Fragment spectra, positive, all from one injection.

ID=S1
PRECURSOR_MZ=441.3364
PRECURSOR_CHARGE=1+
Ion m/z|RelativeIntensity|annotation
81.0701|0.16|C6H9+
93.0700|0.13|C7H9+
95.0856|0.15|C7H11+
107.0856|0.14|C8H11+
109.1013|0.17|C8H13+
121.1013|0.12|
133.1014|0.12|
143.1069|0.13|C8H15O2+
149.0963|0.92|C10H13O+
150.0996|0.13|
175.1119|0.18|C12H15O+
189.1275|1.00|C13H17O+
190.1309|0.17|
203.1433|0.17|C14H19O+
//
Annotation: Ion formula C29H45O3+; adduct and structure open. Likely class: Prenol lipids. Elutes at 4.2 min.

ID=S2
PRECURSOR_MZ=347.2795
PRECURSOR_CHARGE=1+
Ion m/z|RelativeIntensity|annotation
67.0546|0.39|C5H7+
69.0703|0.17|C5H9+
81.0701|0.75|C6H9+
95.0856|0.76|C7H11+
107.0856|0.17|C8H11+
109.1013|0.50|C8H13+
121.1013|0.29|
123.1169|0.31|C9H15+
135.1170|0.22|
147.1170|0.17|C11H15+
243.2109|0.16|C18H27+
261.2216|0.34|C18H29O+
279.2321|1.00|C18H31O2+
280.2355|0.20|
//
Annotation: Ion C19H39O5+, likely [M+H]+ of C19H38O5; structure open. Likely class: Fatty Acyls. Elutes at 4.2 min.
Ranked candidates for C19H38O5 [M+H]+: 0.04 methyl 9,10,18-trihydroxyoctadecanoate, COC(=O)CCCCCCCC(O)C(O)CCCCCCCCO | 0.04 9,18-dihydroxy-10-methoxyoctadecanoic acid, COC(CCCCCCCCO)C(O)CCCCCCCC(=O)O | 0.04 10,18-dihydroxy-9-methoxyoctadecanoic acid, COC(CCCCCCCC(=O)O)C(O)CCCCCCCCO | 0.88 not listed

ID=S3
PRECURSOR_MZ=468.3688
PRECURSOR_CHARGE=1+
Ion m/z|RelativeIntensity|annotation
81.0701|0.21|C6H9+
95.0856|0.34|C7H11+
97.1013|0.25|C7H13+
107.0856|0.24|C8H11+
121.1013|0.21|
135.1170|0.17|
141.0912|0.20|C8H13O2+
145.1014|0.19|C11H13+
159.1171|0.22|C12H15+
161.1326|0.17|C12H17+
213.1640|0.26|C16H21+
255.2111|0.57|C19H27+
397.3106|1.00|C27H41O2+
398.3141|0.28|
//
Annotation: Ion formula C27H50NO5+; adduct and structure open. Likely class: Steroids and steroid derivatives. Elutes at 4.2 min.

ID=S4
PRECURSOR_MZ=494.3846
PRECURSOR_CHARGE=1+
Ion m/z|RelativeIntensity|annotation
81.0701|0.07|C6H9+
95.0856|0.07|C7H11+
107.0856|0.08|C8H11+
109.1013|0.12|C8H13+
125.0962|0.10|C8H13O+
133.1013|0.07|
143.1068|0.27|C8H15O2+
149.0963|0.81|C10H13O+
150.0996|0.08|
175.1120|0.11|C12H15O+
189.1275|1.00|C13H17O+
190.1308|0.13|
201.1275|0.07|C14H17O+
203.1432|0.15|C14H19O+
//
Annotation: Ion C29H52NO5+, likely [M+NH4]+ of C29H48O5; structure open. Elutes at 4.2 min.

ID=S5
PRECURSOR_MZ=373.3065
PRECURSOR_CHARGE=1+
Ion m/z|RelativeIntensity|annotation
70.0655|0.72|C4H8N+
81.0701|0.22|C6H9+
95.0856|0.18|C7H11+
107.0856|0.13|C8H11+
109.1013|0.12|C8H13+
121.1013|0.14|
308.2587|0.56|C19H34NO2+
309.2618|0.18|
309.2900|0.13|C19H37N2O+
337.2852|1.00|C20H37N2O2+
338.2887|0.24|
355.2634|0.19|
355.2959|0.40|C20H39N2O3+
357.2794|0.14|
//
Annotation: Ion C20H41N2O4+, likely [M+H]+ of C20H40N2O4; structure open. Elutes at 4.2 min.

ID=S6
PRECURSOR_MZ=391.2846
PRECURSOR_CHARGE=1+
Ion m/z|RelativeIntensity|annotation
81.0701|0.25|
95.0856|0.24|C7H11+
107.0856|0.27|C8H11+
121.1013|0.30|
147.1170|0.25|C11H15+
149.0235|0.69|
161.1325|0.21|C12H17+
215.1798|0.58|C16H23+
309.2579|0.28|C23H33+
327.2686|1.00|C23H35O+
328.2719|0.27|
355.2635|0.53|C24H35O2+
357.2793|0.24|
373.2739|0.37|C24H37O3+
//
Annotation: Level 3: C24H38O4 | [M+H]+ | 12-Ketolithocholic acid or isomer | CC(CCC(=O)O)C1CCC2C3CCC4CC(O)CCC4(C)C3CC(=O)C12C. (Lipids and lipid-like molecules > Steroids and steroid derivatives). Elutes at 4.2 min.

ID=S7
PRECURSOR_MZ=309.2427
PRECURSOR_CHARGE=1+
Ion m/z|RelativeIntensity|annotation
67.0546|0.56|C5H7+
71.0859|1.00|C5H11+
79.0545|0.33|C6H7+
81.0701|0.53|C6H9+
93.0700|0.52|C7H9+
95.0856|0.37|C7H11+
97.1013|0.33|C7H13+
99.0805|0.72|C6H11O+
107.0856|0.44|C8H11+
109.1013|0.37|C8H13+
125.0962|0.45|C8H13O+
135.1169|0.37|
151.1119|0.46|C10H15O+
277.2165|0.89|C18H29O2+
//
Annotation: Ion formula C19H33O3+; adduct and structure open. Elutes at 4.2 min.

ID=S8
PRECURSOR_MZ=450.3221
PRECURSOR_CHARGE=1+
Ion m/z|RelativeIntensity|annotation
76.0396|0.53|C2H6NO2+
81.0701|0.32|C6H9+
95.0856|0.25|C7H11+
107.0856|0.30|C8H11+
109.1013|0.27|C8H13+
135.1170|0.32|
147.1170|0.27|C11H15+
158.0814|0.27|C7H12NO3+
161.1327|0.24|C12H17+
215.1796|0.30|C16H23+
321.2581|0.33|C24H33+
339.2687|0.44|C24H35O+
414.3007|1.00|C26H40NO3+
415.3029|0.31|
//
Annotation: Level 2: glycodeoxycholic acid | C26H43NO5 | [M+H]+ | C1CC2(C)C(CCC3C2CC(O)C2(C)C(C(C)CCC(=O)NCC(=O)O)CCC32)CC1O The isomer Glycoursodeoxycholic acid (CC(CCC(=O)NCC(=O)O)C1CCC2C3C(O)CC4CC(O)CCC4(C)C3CCC12C) fits about as well. Elutes at 4.2 min.

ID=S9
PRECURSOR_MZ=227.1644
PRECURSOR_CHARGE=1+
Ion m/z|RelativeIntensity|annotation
67.0546|0.63|C5H7+
79.0545|0.22|C6H7+
81.0701|1.00|C6H9+
83.0857|0.27|C6H11+
91.0544|0.20|C7H7+
93.0700|0.64|C7H9+
95.0856|0.41|C7H11+
107.0856|0.35|C8H11+
121.1013|0.21|
133.1013|0.31|
135.1169|0.35|
149.1327|0.66|C11H17+
159.1170|0.39|C12H15+
195.1381|0.22|C12H19O2+
//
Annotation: Ion formula C13H23O3+; adduct and structure open. Likely class: Fatty Acyls. Elutes at 4.3 min.

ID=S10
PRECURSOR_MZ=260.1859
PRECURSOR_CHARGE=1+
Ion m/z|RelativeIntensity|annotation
81.0701|0.06|C6H9+
105.0700|0.05|C8H9+
123.1170|0.05|C9H15+
147.1170|0.34|C11H15+
148.1203|0.04|
157.1014|0.04|C12H13+
165.1276|0.18|C11H17O+
175.1119|0.08|C12H15O+
193.1225|0.07|C12H17O2+
211.1330|0.17|C12H19O3+
229.1438|1.00|C12H21O4+
230.1471|0.11|
243.1595|0.10|C13H23O4+
//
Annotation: Ion formula C13H26NO4+; adduct and structure open. Elutes at 4.3 min.

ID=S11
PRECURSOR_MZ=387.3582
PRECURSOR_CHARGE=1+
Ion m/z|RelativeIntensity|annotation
67.0547|0.13|C5H7+
72.0811|0.66|C4H10N+
81.0701|0.21|C6H9+
95.0856|0.25|C7H11+
107.0856|0.11|C8H11+
109.1013|0.19|C8H13+
121.1013|0.11|
126.0221|0.37|
147.1170|0.10|C11H15+
352.3215|1.00|C22H42NO2+
353.3247|0.24|
369.3480|0.99|C22H45N2O2+
370.3516|0.24|
387.3585|0.80|precursor
//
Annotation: Ion C22H47N2O3+, likely [M+H]+ of C22H46N2O3; structure open. Elutes at 4.3 min.

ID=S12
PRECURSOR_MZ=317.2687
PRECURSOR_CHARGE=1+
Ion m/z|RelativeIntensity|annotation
55.0548|0.32|C4H7+
69.0703|0.86|C5H9+
81.0701|0.54|C6H9+
83.0857|0.90|C6H11+
95.0856|0.53|C7H11+
97.1013|1.00|C7H13+
109.1013|0.37|C8H13+
111.1169|0.48|C8H15+
121.1013|0.37|
135.1169|0.30|
149.1326|0.30|C11H17+
245.2266|0.43|C18H29+
263.2372|0.55|C18H31O+
281.2477|0.34|C18H33O2+
//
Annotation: Ion C18H37O4+, likely [M+H]+ of C18H36O4; structure open. Elutes at 4.3 min.

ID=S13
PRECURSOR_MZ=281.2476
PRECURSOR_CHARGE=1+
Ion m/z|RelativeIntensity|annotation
55.0548|0.38|C4H7+
67.0546|0.34|C5H7+
69.0703|1.00|C5H9+
81.0701|0.62|C6H9+
83.0857|0.93|C6H11+
95.0856|0.61|C7H11+
97.1013|0.94|C7H13+
109.1013|0.42|C8H13+
111.1169|0.34|C8H15+
121.1013|0.43|
133.1013|0.32|
135.1169|0.34|
245.2266|0.38|C18H29+
263.2372|0.31|C18H31O+
//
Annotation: Ion formula C18H33O2+; adduct and structure open. Likely class: Fatty Acyls. Elutes at 4.3 min.

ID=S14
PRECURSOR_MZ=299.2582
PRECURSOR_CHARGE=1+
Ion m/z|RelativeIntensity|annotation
55.0548|0.36|C4H7+
67.0546|0.36|C5H7+
69.0703|0.99|C5H9+
81.0701|0.60|C6H9+
83.0857|0.94|C6H11+
93.0700|0.31|C7H9+
95.0856|0.68|C7H11+
97.1013|1.00|C7H13+
107.0856|0.35|C8H11+
109.1013|0.41|C8H13+
111.1169|0.39|C8H15+
121.1013|0.52|
133.1013|0.32|
135.1169|0.35|
//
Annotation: Ion formula C18H35O3+; adduct and structure open. Elutes at 4.3 min.

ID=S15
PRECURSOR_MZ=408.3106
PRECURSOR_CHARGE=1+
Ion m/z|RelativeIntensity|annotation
67.0547|0.29|C5H7+
81.0701|0.49|C6H9+
95.0856|0.42|C7H11+
107.0856|0.33|C8H11+
109.1013|0.34|C8H13+
121.1013|0.33|
147.1170|0.30|C11H15+
161.1327|0.33|C12H17+
309.2579|0.43|C23H33+
327.2686|0.58|C23H35O+
337.2525|0.33|C24H33O+
355.2634|1.00|C24H35O2+
356.2670|0.32|
373.2741|0.96|C24H37O3+
//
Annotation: Ion formula C24H42NO4+; adduct and structure open. Likely class: Steroids and steroid derivatives. Elutes at 4.3 min.

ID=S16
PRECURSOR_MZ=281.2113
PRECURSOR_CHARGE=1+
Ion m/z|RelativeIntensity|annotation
67.0546|0.38|C5H7+
81.0701|0.55|C6H9+
83.0857|0.42|C6H11+
93.0700|0.37|C7H9+
95.0856|0.51|C7H11+
107.0857|0.42|C8H11+
121.1013|1.00|
133.1013|0.47|
135.1170|0.42|
137.0963|0.50|C9H13O+
151.1119|0.51|C10H15O+
213.1638|0.35|
249.1852|1.00|
281.2111|0.34|precursor
//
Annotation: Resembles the [M+H]+ spectrum of FA 18:3;O (m/z 295.2268); the precursor differs by -CH2. Ion C17H29O3+, neutral C17H28O3. The link is tentative. Elutes at 4.3 min.

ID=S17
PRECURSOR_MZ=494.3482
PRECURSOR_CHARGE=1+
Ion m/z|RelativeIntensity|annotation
60.0813|0.26|C3H10N+
81.0701|0.25|C6H9+
85.0286|1.00|C4H5O2+
95.0856|0.27|C7H11+
109.1014|0.23|C8H13+
123.0442|0.58|C7H7O2+
126.0221|0.37|
149.0963|0.72|C10H13O+
151.0755|0.60|C9H11O2+
165.0912|0.56|C10H13O2+
189.1275|0.41|C13H17O+
191.1068|0.39|C12H15O2+
333.2426|0.24|C21H33O3+
494.3482|0.29|precursor
//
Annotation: Lipid: CAR 21:4;O2 (C28H47NO6, [M+H]+). Elutes at 4.4 min.

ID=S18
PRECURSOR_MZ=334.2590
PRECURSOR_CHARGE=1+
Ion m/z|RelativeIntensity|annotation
81.0701|0.10|C6H9+
93.0700|0.10|C7H9+
121.1013|0.28|
133.1014|0.10|
135.1169|0.12|
137.0963|0.10|C9H13O+
147.1170|0.10|C11H15+
149.0599|0.10|C9H9O2+
213.1639|0.14|
231.1747|0.15|C16H23O+
249.1852|1.00|C16H25O2+
250.1885|0.18|
281.2115|0.66|C17H29O3+
282.2149|0.14|
//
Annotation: Ion C17H36NO5+, likely [M+NH4]+ of C17H32O5; structure open. Likely class: Fatty Acyls. Elutes at 4.4 min.

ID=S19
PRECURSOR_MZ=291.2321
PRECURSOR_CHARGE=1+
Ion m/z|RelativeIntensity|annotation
67.0546|0.35|C5H7+
79.0545|0.54|C6H7+
81.0701|0.50|C6H9+
93.0700|0.86|C7H9+
95.0856|0.39|C7H11+
107.0856|0.68|C8H11+
109.1013|0.29|C8H13+
119.0857|0.18|C9H11+
121.1013|0.70|
133.1013|0.23|
135.1170|1.00|
147.1170|0.16|C11H15+
149.1327|0.50|C11H17+
291.2321|0.55|precursor
//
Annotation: Ion formula C19H31O2+; adduct and structure open. Likely class: Fatty Acyls. Elutes at 4.4 min.

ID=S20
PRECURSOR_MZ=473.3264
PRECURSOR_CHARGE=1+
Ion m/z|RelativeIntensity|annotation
81.0701|0.14|C6H9+
93.0700|0.11|C7H9+
95.0856|0.13|C7H11+
107.0856|0.18|C8H11+
109.1013|0.21|C8H13+
121.1013|0.13|
125.0963|0.16|C8H13O+
133.1013|0.16|
143.1068|0.20|C8H15O2+
149.0963|0.15|C10H13O+
159.1170|0.11|C12H15+
165.0912|1.00|C10H13O2+
166.0945|0.11|
205.1225|0.43|C13H17O2+
//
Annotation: Ion formula C29H45O5+; adduct and structure open. Likely class: Prenol lipids. Elutes at 4.4 min.
Ranked candidates for C29H44O5 [M+H]+: 0.05 COc1cc(C)c(OC)c(CC=C(C)CC(O)C=C(C)CCCC(C)C(=O)CC2OC2(C)C)c1 | 0.04 COc1cc(C)c(OC)c(CC=C(C)CC(=O)C=C(C)CCCC(C)C(=O)CCC(C)(C)O)c1 | 0.04 COc1cc(C)c(OC)c(CC=C(C)CC(O)C=C(C)CCC=C(C)C2CC(O)C(C)(C)O2)c1 | 0.03 COc1cc(C)c(OC)c(CC=C(C)CC(=O)CC2(C)CCCC2(C)C(=O)CCC(C)(C)O)c1 | 0.03 COc1cc(C)c(OC)c(CC=C(C)CC(=O)C=C(C)CCC=C(C)CCC(O)C(C)(C)O)c1 | 0.81 not listed

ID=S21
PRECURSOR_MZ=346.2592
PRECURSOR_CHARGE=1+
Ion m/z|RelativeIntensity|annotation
67.0546|0.48|C5H7+
81.0701|0.69|C6H9+
85.1014|0.38|C6H13+
95.0856|0.77|C7H11+
109.1014|0.48|C8H13+
113.0962|0.45|C7H13O+
121.1013|0.33|
133.1014|0.43|
135.1170|0.27|
149.1327|0.28|C11H17+
261.2216|0.24|
279.2322|0.63|
293.2115|1.00|C18H29O3+
311.2221|0.50|C18H31O4+
//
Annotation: Ion C18H36NO5+, likely [M+NH4]+ of C18H32O5; structure open. Elutes at 4.4 min.

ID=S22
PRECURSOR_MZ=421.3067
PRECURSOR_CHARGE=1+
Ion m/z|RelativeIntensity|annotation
67.0547|0.27|C5H7+
81.0701|0.35|C6H9+
95.0856|0.21|C7H11+
109.1014|0.18|C8H13+
114.0915|0.69|C6H12NO+
131.1181|0.34|C6H15N2O+
147.0806|0.27|C10H11O+
149.0963|0.47|C10H13O+
151.0756|0.23|C9H11O2+
175.0755|0.23|C11H11O2+
189.1275|0.20|C13H17O+
273.1853|0.24|C18H25O2+
403.2961|1.00|C24H39N2O3+
404.2996|0.33|
//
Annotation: Ion C24H41N2O4+, likely [M+H]+ of C24H40N2O4; structure open. Elutes at 4.4 min.

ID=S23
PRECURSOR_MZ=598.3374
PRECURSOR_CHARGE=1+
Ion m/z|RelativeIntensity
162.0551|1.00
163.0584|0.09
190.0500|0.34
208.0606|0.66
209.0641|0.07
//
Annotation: No confident match or formula. Elutes at 4.4 min.

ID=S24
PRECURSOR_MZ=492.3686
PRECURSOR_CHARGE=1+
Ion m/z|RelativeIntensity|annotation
81.0701|0.24|C6H9+
95.0856|0.22|C7H11+
100.0758|1.00|C5H10NO+
107.0856|0.21|C8H11+
109.1013|0.25|C8H13+
118.0864|0.26|C5H12NO2+
121.1013|0.24|
123.1169|0.26|C9H15+
135.1169|0.16|
149.0963|0.72|C10H13O+
151.0755|0.20|C9H11O2+
165.0912|0.27|C10H13O2+
189.1275|0.34|C13H17O+
456.3478|0.32|C29H46NO3+
//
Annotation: Ion formula C29H50NO5+; adduct and structure open. Elutes at 4.4 min.

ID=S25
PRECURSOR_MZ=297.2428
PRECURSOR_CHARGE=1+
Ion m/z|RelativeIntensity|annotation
67.0547|0.54|C5H7+
69.0703|0.22|C5H9+
81.0701|1.00|C6H9+
83.0857|0.19|C6H11+
93.0700|0.20|C7H9+
95.0856|0.99|C7H11+
107.0856|0.18|C8H11+
109.1013|0.60|C8H13+
121.1013|0.29|
123.1170|0.29|C9H15+
135.1170|0.24|
147.1170|0.19|C11H15+
261.2216|0.22|C18H29O+
279.2322|0.57|C18H31O2+
//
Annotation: Ion formula C18H33O3+; adduct and structure open. Elutes at 4.4 min.

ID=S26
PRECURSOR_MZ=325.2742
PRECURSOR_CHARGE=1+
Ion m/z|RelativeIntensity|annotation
69.0703|0.56|C5H9+
81.0701|0.90|C6H9+
83.0858|0.79|C6H11+
95.0857|1.00|C7H11+
97.1014|0.26|C7H13+
98.9843|0.65|
107.0857|0.27|C8H11+
109.1014|1.00|C8H13+
111.0806|0.24|C7H11O+
121.1014|0.78|
123.1170|0.53|C9H15+
135.1170|0.39|
137.1327|0.28|C10H17+
307.2634|0.26|C20H35O2+
//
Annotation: Ion formula C20H37O3+; adduct and structure open. Elutes at 4.4 min.

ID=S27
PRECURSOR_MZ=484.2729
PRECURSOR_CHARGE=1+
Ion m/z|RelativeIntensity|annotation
81.0701|0.34|C6H9+
93.0700|0.19|C7H9+
95.0856|0.32|C7H11+
107.0856|0.28|C8H11+
109.1014|0.27|C8H13+
121.1011|0.18|
126.0221|0.55|C2H8NO3S+
135.1170|0.24|
149.0964|0.18|C10H13O+
151.0755|1.00|C9H11O2+
175.1119|0.30|C12H15O+
191.1068|0.24|C12H15O2+
339.2680|0.21|C24H35O+
431.3164|0.26|
//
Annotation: Ion C25H42NO6S+, likely [M+H]+ of C25H41NO6S; structure open. Elutes at 4.4 min.
Ranked candidates for C25H41NO6S [M+H]+: 0.11 Cc1c(O)cc2c(c1C)OC(C)(CCCC(C)CCCC(C)C(=O)NCCS(=O)(=O)O)CC2 (in silico) | 0.89 not listed

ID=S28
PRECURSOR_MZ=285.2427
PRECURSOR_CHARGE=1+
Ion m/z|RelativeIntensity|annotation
55.0548|0.44|C4H7+
67.0547|0.41|C5H7+
69.0703|1.00|C5H9+
81.0701|0.90|C6H9+
83.0857|0.75|C6H11+
95.0856|1.00|C7H11+
97.1013|0.82|C7H13+
109.1013|0.55|C8H13+
121.1013|0.72|
133.1014|0.43|
135.1170|0.72|
147.1170|0.40|C11H15+
217.1954|0.67|C16H25+
235.2059|0.45|C16H27O+
//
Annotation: Ion formula C17H33O3+; adduct and structure open. Elutes at 4.4 min.

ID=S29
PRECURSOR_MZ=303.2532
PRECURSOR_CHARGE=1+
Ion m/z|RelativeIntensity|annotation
69.0703|0.90|C5H9+
81.0701|0.82|C6H9+
83.0858|0.81|C6H11+
95.0856|0.89|C7H11+
97.1013|0.87|C7H13+
109.1013|0.50|C8H13+
111.1170|0.42|C8H15+
121.1013|0.77|
133.1014|0.40|
135.1170|0.78|
147.1170|0.38|C11H15+
161.1327|0.36|C12H17+
217.1954|1.00|C16H25+
235.2059|0.80|C16H27O+
//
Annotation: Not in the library, but it fragments like Nephrosteranic acid (CCCCCCCCCCCC1OC(=O)C(C)C1C(=O)O) offset by +4.0313 = +H4. That gives C17H34O4 ([M+H]+). The scaffold is a hypothesis. Elutes at 4.4 min.

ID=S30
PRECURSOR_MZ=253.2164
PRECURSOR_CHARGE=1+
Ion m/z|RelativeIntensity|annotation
55.0547|0.40|C4H7+
69.0703|1.00|C5H9+
81.0701|0.87|C6H9+
83.0858|0.82|C6H11+
95.0856|0.83|C7H11+
97.1013|0.70|C7H13+
107.0857|0.39|C8H11+
109.1013|0.50|C8H13+
121.1013|0.66|
135.1170|0.71|
161.1327|0.41|
217.1954|0.60|C16H25+
235.2059|0.42|C16H27O+
253.2168|0.43|precursor
//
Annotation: Ion formula C16H29O2+; adduct and structure open. Likely class: Fatty Acyls. Elutes at 4.4 min.

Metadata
Sample origin: Mus musculus
MS platform: Q Exactive
Material: feces
Method: C18 positive mode DDA Q Exactive
Study: Maternal Infant Mouse Antibiotics
